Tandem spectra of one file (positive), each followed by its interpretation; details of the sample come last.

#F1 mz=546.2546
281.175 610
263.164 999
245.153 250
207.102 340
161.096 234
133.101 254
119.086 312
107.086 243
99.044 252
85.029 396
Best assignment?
Ion formula probably C25H40NO12+. Confidence 0.65. Collision energy 27.5.
Assigned peaks: m/z 85.029 C4H5O2+; m/z 99.044 C5H7O2+; m/z 107.086 C8H11+; m/z 119.086 C9H11+; m/z 133.101 C10H13+; m/z 161.096 C11H13O+; m/z 207.102 C12H15O3+; m/z 263.164 C16H23O3+; m/z 281.175 C16H25O4+

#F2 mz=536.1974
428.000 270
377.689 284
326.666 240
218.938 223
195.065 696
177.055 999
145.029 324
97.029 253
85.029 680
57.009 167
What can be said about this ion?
Likely formula C22H30O14 ([M+NH4]+, ion C22H34NO14+). Confidence 0.94. Collision energy 27.5.
Chance of each structure for C22H30O14 [M+NH4]+: COc1cc(C=CC(=O)O)ccc1OC1OC(COC2OC(CO)C(O)C(O)C2O)C(O)C(O)C1O (in silico) 7%; COc1cc(C=CC(=O)O)ccc1OC1OC(CO)C(OC2OC(CO)C(O)C(O)C2O)C(O)C1O 4%; COc1cc(C=CC(=O)O)ccc1OC1OC(CO)C(O)C(O)C1OC1OC(CO)C(O)C(O)C1O (in silico) 3%; none of these 86%
Assigned peaks: m/z 85.029 C4H5O2+; m/z 97.029 C5H5O2+; m/z 145.029 C9H5O2+; m/z 177.055 C10H9O3+; m/z 195.065 C10H11O4+

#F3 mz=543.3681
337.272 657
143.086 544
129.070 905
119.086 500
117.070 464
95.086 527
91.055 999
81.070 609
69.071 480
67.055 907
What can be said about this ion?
Ion formula probably C33H51O6+. Confidence 0.76. Collision energy 27.5.
Assigned peaks: m/z 67.055 C5H7+; m/z 69.071 C5H9+; m/z 81.070 C6H9+; m/z 91.055 C7H7+; m/z 95.086 C7H11+; m/z 117.070 C9H9+; m/z 119.086 C9H11+; m/z 129.070 C10H9+; m/z 143.086 C11H11+

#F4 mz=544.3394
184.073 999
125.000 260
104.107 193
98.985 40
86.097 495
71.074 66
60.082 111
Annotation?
lysophosphatidylcholine; LPC 20:4; C28H50NO7P; [M+H]+. Double-bond position and branching are not determined. Collision energy 27.5.
Assigned peaks: m/z 60.082 C3H10N+; m/z 86.097 C5H12N+; m/z 98.985 H4O4P+; m/z 104.107 C5H14NO+; m/z 125.000 C2H6O4P+; m/z 184.073 C5H15NO4P+

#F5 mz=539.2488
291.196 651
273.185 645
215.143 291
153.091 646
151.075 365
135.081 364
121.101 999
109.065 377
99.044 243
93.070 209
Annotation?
Composition C27H39O11+; not identified further. Confidence 0.99. Collision energy 27.5.
Assigned peaks: m/z 93.070 C7H9+; m/z 99.044 C5H7O2+; m/z 109.065 C7H9O+; m/z 121.101 C9H13+; m/z 135.081 C9H11O+; m/z 151.075 C9H11O2+; m/z 153.091 C9H13O2+; m/z 215.143 C15H19O+; m/z 273.185 C18H25O2+; m/z 291.196 C18H27O3+

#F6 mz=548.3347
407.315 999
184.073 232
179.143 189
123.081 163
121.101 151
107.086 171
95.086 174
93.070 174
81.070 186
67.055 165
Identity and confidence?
Composition C27H51NO8P+; not identified further. Confidence 1.00. Collision energy 27.5.
Assigned peaks: m/z 67.055 C5H7+; m/z 81.070 C6H9+; m/z 93.070 C7H9+; m/z 95.086 C7H11+; m/z 107.086 C8H11+; m/z 121.101 C9H13+; m/z 123.081 C8H11O+; m/z 179.143 C12H19O+; m/z 184.073 C5H15NO4P+; m/z 407.315 C25H43O4+

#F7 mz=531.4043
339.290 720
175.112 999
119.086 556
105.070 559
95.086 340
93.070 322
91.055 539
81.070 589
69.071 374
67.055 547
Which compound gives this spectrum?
Composition C33H55O5+; not identified further. Confidence 0.99. Collision energy 27.5.
Assigned peaks: m/z 67.055 C5H7+; m/z 69.071 C5H9+; m/z 81.070 C6H9+; m/z 91.055 C7H7+; m/z 93.070 C7H9+; m/z 95.086 C7H11+; m/z 105.070 C8H9+; m/z 119.086 C9H11+; m/z 175.112 C12H15O+; m/z 339.290 C21H39O3+

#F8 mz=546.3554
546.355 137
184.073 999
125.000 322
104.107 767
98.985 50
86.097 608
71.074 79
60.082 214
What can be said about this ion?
Fragments are those of a lysophosphatidylcholine. Mass fits LPC 20:3, C28H52NO7P, as [M+H]+. The chain is known only by its carbons and double bonds. Collision energy 27.5.
Assigned peaks: m/z 60.082 C3H10N+; m/z 86.097 C5H12N+; m/z 98.985 H4O4P+; m/z 104.107 C5H14NO+; m/z 125.000 C2H6O4P+; m/z 184.073 C5H15NO4P+; m/z 546.355 precursor

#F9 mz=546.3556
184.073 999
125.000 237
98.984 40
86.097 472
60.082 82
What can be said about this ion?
Level 3: LPC 20:3 | C28H52NO7P | [M+H]+. Double-bond position and branching are not determined. Collision energy 27.5.
Assigned peaks: m/z 60.082 C3H10N+; m/z 86.097 C5H12N+; m/z 98.984 H4O4P+; m/z 125.000 C2H6O4P+; m/z 184.073 C5H15NO4P+

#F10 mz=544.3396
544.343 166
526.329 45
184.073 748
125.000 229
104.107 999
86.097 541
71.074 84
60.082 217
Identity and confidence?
LPC 20:4, C28H50NO7P, [M+H]+; lysophosphatidylcholine by its class-specific fragments. Collision energy 27.5.
Assigned peaks: m/z 60.082 C3H10N+; m/z 86.097 C5H12N+; m/z 104.107 C5H14NO+; m/z 125.000 C2H6O4P+; m/z 184.073 C5H15NO4P+; m/z 526.329 C28H49NO6P+; m/z 544.343 precursor

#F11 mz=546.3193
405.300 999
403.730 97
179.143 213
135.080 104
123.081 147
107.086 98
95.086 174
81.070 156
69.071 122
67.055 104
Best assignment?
Composition C27H49NO8P+; not identified further. Confidence 0.96. Collision energy 27.5.
Assigned peaks: m/z 67.055 C5H7+; m/z 69.071 C5H9+; m/z 81.070 C6H9+; m/z 95.086 C7H11+; m/z 107.086 C8H11+; m/z 123.081 C8H11O+; m/z 135.080 C9H11O+; m/z 179.143 C12H19O+; m/z 405.300 C25H41O4+

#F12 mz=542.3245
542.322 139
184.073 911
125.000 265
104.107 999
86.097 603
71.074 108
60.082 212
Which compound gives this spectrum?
LPC 20:5, C28H48NO7P, [M+H]+; lysophosphatidylcholine by its class-specific fragments. The chain is known only by its carbons and double bonds. Collision energy 27.5.
Assigned peaks: m/z 60.082 C3H10N+; m/z 86.097 C5H12N+; m/z 104.107 C5H14NO+; m/z 125.000 C2H6O4P+; m/z 184.073 C5H15NO4P+; m/z 542.322 precursor

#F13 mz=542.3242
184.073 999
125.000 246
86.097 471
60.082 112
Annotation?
Level 3: LPC 20:5 | C28H48NO7P | [M+H]+. Double-bond position and branching are not determined. Collision energy 27.5.
Assigned peaks: m/z 60.082 C3H10N+; m/z 86.097 C5H12N+; m/z 125.000 C2H6O4P+; m/z 184.073 C5H15NO4P+

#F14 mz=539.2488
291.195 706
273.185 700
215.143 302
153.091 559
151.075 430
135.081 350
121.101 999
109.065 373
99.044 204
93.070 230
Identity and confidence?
Composition C27H39O11+; not identified further. Confidence 0.99. Collision energy 27.5.
Assigned peaks: m/z 93.070 C7H9+; m/z 99.044 C5H7O2+; m/z 109.065 C7H9O+; m/z 121.101 C9H13+; m/z 135.081 C9H11O+; m/z 151.075 C9H11O2+; m/z 153.091 C9H13O2+; m/z 215.143 C15H19O+; m/z 273.185 C18H25O2+; m/z 291.195 C18H27O3+

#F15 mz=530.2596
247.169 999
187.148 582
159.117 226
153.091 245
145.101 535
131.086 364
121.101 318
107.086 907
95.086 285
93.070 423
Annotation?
Likely formula C25H36O11 ([M+NH4]+, ion C25H40NO11+). Confidence 0.93. Collision energy 27.5.
Assigned peaks: m/z 93.070 C7H9+; m/z 95.086 C7H11+; m/z 107.086 C8H11+; m/z 121.101 C9H13+; m/z 131.086 C10H11+; m/z 145.101 C11H13+; m/z 153.091 C9H13O2+; m/z 159.117 C12H15+; m/z 187.148 C14H19+; m/z 247.169 C16H23O2+

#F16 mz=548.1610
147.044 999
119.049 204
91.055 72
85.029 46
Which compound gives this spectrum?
Composition C22H30NO15+; not identified further. Confidence 0.98. Collision energy 27.5.
Assigned peaks: m/z 85.029 C4H5O2+; m/z 91.055 C7H7+; m/z 119.049 C8H7O+; m/z 147.044 C9H7O2+

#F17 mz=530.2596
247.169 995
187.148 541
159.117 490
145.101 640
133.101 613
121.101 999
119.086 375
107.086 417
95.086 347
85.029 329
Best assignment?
Likely formula C25H36O11 ([M+NH4]+, ion C25H40NO11+). Confidence 0.92. Collision energy 27.5.
Assigned peaks: m/z 85.029 C4H5O2+; m/z 95.086 C7H11+; m/z 107.086 C8H11+; m/z 119.086 C9H11+; m/z 121.101 C9H13+; m/z 133.101 C10H13+; m/z 145.101 C11H13+; m/z 159.117 C12H15+; m/z 187.148 C14H19+; m/z 247.169 C16H23O2+

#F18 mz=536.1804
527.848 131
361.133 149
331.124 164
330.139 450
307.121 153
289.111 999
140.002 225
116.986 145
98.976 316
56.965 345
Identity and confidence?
Unknown. Collision energy 27.5.

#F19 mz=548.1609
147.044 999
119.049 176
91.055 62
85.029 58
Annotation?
Composition C22H30NO15+; not identified further. Confidence 0.98. Collision energy 27.5.
Assigned peaks: m/z 85.029 C4H5O2+; m/z 91.055 C7H7+; m/z 119.049 C8H7O+; m/z 147.044 C9H7O2+

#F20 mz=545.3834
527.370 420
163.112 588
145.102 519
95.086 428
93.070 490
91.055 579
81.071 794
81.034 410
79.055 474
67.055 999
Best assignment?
Composition C33H53O6+; not identified further. Confidence 0.94. Collision energy 27.5.
Assigned peaks: m/z 67.055 C5H7+; m/z 79.055 C6H7+; m/z 81.034 C5H5O+; m/z 81.071 C6H9+; m/z 91.055 C7H7+; m/z 93.070 C7H9+; m/z 95.086 C7H11+; m/z 145.102 C11H13+; m/z 163.112 C11H15O+

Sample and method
Species named by the depositors: Physcomitrium patens
Mass spectrometer: Q Exactive
Project: Reference metabolome of Physcomitrium patens, several tissues, redundant spectra removed
